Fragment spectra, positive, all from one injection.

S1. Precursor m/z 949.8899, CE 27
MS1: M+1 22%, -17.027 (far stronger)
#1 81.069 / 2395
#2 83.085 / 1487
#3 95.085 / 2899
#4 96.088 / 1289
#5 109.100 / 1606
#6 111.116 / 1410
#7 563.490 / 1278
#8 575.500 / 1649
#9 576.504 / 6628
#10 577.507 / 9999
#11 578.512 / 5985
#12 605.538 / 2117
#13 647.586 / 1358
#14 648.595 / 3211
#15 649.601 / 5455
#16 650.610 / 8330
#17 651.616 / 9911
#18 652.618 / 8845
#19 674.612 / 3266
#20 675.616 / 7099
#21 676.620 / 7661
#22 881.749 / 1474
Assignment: The ion is C59H117N2O6+. This ion alone may not settle the call. RT = 15.9 min.
Peaks: 81.069 C6H9+; 83.085 C6H11+; 95.085 C7H11+; 109.100 C8H13+; 111.116 C8H15+; 575.500 C32H67N2O6+; 578.512 C36H68NO4+; 605.538 C34H73N2O6+; 647.586 C37H79N2O6+; 650.610 C41H80NO4+; 652.618 C41H82NO4+; 675.616 C39H83N2O6+; 676.620 C43H82NO4+

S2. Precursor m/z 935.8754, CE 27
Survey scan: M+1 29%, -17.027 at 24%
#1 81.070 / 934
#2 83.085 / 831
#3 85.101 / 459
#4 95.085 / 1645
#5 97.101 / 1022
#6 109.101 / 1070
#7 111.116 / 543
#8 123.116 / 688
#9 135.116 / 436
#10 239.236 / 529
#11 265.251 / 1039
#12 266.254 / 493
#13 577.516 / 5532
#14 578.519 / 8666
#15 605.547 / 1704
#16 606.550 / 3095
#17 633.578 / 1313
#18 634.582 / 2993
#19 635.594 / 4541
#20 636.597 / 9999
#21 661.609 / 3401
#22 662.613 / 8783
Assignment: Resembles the [M+NH4]+ spectrum of TG 54:1 (m/z 906.8484); the precursor differs by +CH3N. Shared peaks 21, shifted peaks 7. Formula C58H111NO6, [M+NH4]+. The link is tentative. RT = 15.9 min.
Peaks: 95.085 C7H11+; 97.101 C7H13+; 109.101 C8H13+; 111.116 C8H15+; 123.116 C9H15+; 135.116 C10H15+; 239.236 C16H31O+; 265.251 C18H33O+; 635.594 C41H79O4+

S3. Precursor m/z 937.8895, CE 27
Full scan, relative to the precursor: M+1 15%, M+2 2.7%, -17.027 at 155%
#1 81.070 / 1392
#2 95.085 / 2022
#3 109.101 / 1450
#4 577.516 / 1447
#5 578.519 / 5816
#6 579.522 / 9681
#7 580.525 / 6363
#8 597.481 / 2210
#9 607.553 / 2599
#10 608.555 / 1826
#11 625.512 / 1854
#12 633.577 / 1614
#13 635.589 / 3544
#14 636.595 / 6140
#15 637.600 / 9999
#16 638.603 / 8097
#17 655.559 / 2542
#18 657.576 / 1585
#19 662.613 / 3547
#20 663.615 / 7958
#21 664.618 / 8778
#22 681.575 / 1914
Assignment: The ion is C58H117N2O6+. This ion alone may not settle the call. RT = 16.0 min.
Peaks: 81.070 C6H9+; 95.085 C7H11+; 109.101 C8H13+; 577.516 C32H69N2O6+; 580.525 C36H70NO4+; 608.555 C38H74NO4+; 633.577 C36H77N2O6+; 635.589 C41H79O4+; 638.603 C40H80NO4+; 655.559 C38H75N2O6+; 657.576 C38H77N2O6+; 664.618 C42H82NO4+

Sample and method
Organism: Helicoverpa armigera
Mass spectrometer: Thermo Fusion Tribrid Orbitrap
Sample: time: early response (0.5-6 h); medium: artificial diet; treatment: artificial diet (control); method: positive mode; material: whole larvae; chromatography: Reversed phase; ACQUITY UPLC HSS T3 (100 x 2.1mm,1.8um)
Data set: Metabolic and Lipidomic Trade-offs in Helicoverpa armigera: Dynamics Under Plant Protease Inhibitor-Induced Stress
